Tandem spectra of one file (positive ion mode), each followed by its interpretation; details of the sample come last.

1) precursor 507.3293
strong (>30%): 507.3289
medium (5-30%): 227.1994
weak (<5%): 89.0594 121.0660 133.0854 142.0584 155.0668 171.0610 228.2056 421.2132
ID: C27H48NaO7+; most likely C27H48O7 as [M+Na]+. No structure assigned. Class: Benzene and substituted derivatives. This ion alone may not settle the call. Retention 4.8 min.
Fragment ions: 155.0668 C6H12NaO3+; 227.1994 C14H27O2+; 507.3289 precursor

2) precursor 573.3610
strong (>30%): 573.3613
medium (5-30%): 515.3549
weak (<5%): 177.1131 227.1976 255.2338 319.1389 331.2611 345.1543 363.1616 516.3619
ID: C28H54NaO10+; most likely C28H54O10 as [M+Na]+. No structure assigned. Retention 5.3 min.
Chance of each structure for C28H54O10 [M+Na]+: CCCCCCCCCCCCCC(=O)OCCOCCOCCOCCOCCOCCOCC(=O)O (in silico), p=0.22; not listed, p=0.78
Fragment ions: 319.1389 C14H23O8+; 331.2611 C20H36NaO2+; 363.1616 C14H28NaO9+; 573.3613 precursor

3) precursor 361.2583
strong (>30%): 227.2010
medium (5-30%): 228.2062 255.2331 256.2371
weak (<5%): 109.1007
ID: C19H37O6+; most likely C19H36O6 as [M+H]+. No structure assigned. Retention 5.4 min.
Chance of each structure for C19H36O6 [M+H]+: 3-[2-(2-dodecanoyloxyethoxy)ethoxy]propanoic acid, CCCCCCCCCCCC(=O)OCCOCCOCCC(=O)O, p=0.39; 2-[2-(2-methoxy-2-oxoethoxy)ethoxy]ethyl dodecanoate, CCCCCCCCCCCC(=O)OCCOCCOCC(=O)OC, p=0.20; not listed, p=0.41
Fragment ions: 109.1007 C8H13+; 227.2010 C14H27O2+; 255.2331 C16H31O2+

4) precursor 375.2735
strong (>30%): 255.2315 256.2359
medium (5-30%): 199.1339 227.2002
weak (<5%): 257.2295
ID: No annotation. Retention 5.5 min.

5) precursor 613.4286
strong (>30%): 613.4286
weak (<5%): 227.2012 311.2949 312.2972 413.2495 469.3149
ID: C32H62NaO9+; most likely C32H62O9 as [M+Na]+. No structure assigned. Retention 6.8 min.
Chance of each structure for C32H62O9 [M+Na]+: CCCCCCCCCCCC(=O)OCCOCCOCCOCCOCCOCCOC(=O)CCCCCCC, p=0.45; CCCCCCCCCCCC(=O)OCCOCCOCCOCCOCCOCCOC(=O)C(CC)CCCC, p=0.25; not listed, p=0.30
Fragment ions: 227.2012 C14H27O2+; 311.2949 C20H39O2+; 413.2495 C20H38NaO7+; 469.3149 C24H46NaO7+; 613.4286 precursor

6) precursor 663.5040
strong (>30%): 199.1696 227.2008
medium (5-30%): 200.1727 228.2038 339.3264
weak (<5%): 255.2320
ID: The ion is C36H71O10+. This ion alone may not settle the call. Retention 7.2 min.
Fragment ions: 199.1696 C12H23O2+; 227.2008 C14H27O2+; 255.2320 C16H31O2+; 339.3264 C22H43O2+

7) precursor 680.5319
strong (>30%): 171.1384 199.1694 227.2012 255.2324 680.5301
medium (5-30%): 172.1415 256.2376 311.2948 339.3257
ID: C36H74NO10+; most likely C36H70O10 as [M+NH4]+. No structure assigned. Retention 7.2 min.
Chance of each structure for C36H70O10 [M+NH4]+: CCCCCCCCCCCCCC(=O)OCCOCCOCCOCCOCCOCCOCCOC(=O)CCCCCCC (in silico), p=0.20; not listed, p=0.80
Fragment ions: 171.1384 C10H19O2+; 199.1694 C12H23O2+; 227.2012 C14H27O2+; 255.2324 C16H31O2+; 311.2948 C20H39O2+; 339.3257 C22H43O2+; 680.5301 precursor

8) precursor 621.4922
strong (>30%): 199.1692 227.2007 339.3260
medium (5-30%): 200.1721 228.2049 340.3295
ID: C34H69O9+; most likely C34H68O9 as [M+H]+. No structure assigned. Class: Fatty Acyls. Retention 7.3 min.
Chance of each structure for C34H68O9 [M+H]+: CCCCCCCCCCCCCCCCCCCC(=O)OCCOCCOCCOCCOCCOCCOCCO (in silico), p=0.19; not listed, p=0.81
Fragment ions: 199.1692 C12H23O2+; 227.2007 C14H27O2+; 339.3260 C22H43O2+

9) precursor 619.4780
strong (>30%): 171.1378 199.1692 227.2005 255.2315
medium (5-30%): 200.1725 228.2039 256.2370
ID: The ion is C34H67O9+. This ion alone may not settle the call. Retention 7.3 min.
Fragment ions: 171.1378 C10H19O2+; 199.1692 C12H23O2+; 227.2005 C14H27O2+; 255.2315 C16H31O2+

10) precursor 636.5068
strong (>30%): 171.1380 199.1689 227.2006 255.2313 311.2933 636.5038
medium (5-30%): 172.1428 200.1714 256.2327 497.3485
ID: C34H70NO9+; most likely C34H66O9 as [M+NH4]+. No structure assigned. Retention 7.4 min.
Chance of each structure for C34H66O9 [M+NH4]+: CCCCCCCCCCCCCC(=O)OCCOCCOCCOCCOCCOCCOC(=O)CCCCCCC (in silico), p=0.20; CCCCCCCCCCCC(=O)OCCOCCOCCOCCOCCOCCOC(=O)CCCCCCCCC, p=0.03; not listed, p=0.77
Fragment ions: 171.1380 C10H19O2+; 199.1689 C12H23O2+; 227.2006 C14H27O2+; 255.2313 C16H31O2+; 311.2933 C20H39O2+; 636.5038 precursor

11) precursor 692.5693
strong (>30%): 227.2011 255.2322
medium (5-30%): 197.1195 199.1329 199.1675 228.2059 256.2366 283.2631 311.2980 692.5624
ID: C38H78NO9+; most likely C38H74O9 as [M+NH4]+. No structure assigned. Retention 8.4 min.
Chance of each structure for C38H74O9 [M+NH4]+: CCCCCCCCCCCCCC(=O)OCCOCCOCCOCCOCCOCCOC(=O)CCCCCCCCCCC (in silico), p=0.22; not listed, p=0.78
Fragment ions: 199.1329 C11H19O3+; 227.2011 C14H27O2+; 255.2322 C16H31O2+; 283.2631 C18H35O2+; 692.5624 precursor

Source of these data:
Source: Homo sapiens
Acquired on: maXis
Preparation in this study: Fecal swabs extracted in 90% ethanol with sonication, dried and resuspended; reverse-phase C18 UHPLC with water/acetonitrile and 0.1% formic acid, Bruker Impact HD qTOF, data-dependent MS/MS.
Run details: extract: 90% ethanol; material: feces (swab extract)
Dataset: AMG 500 09202016
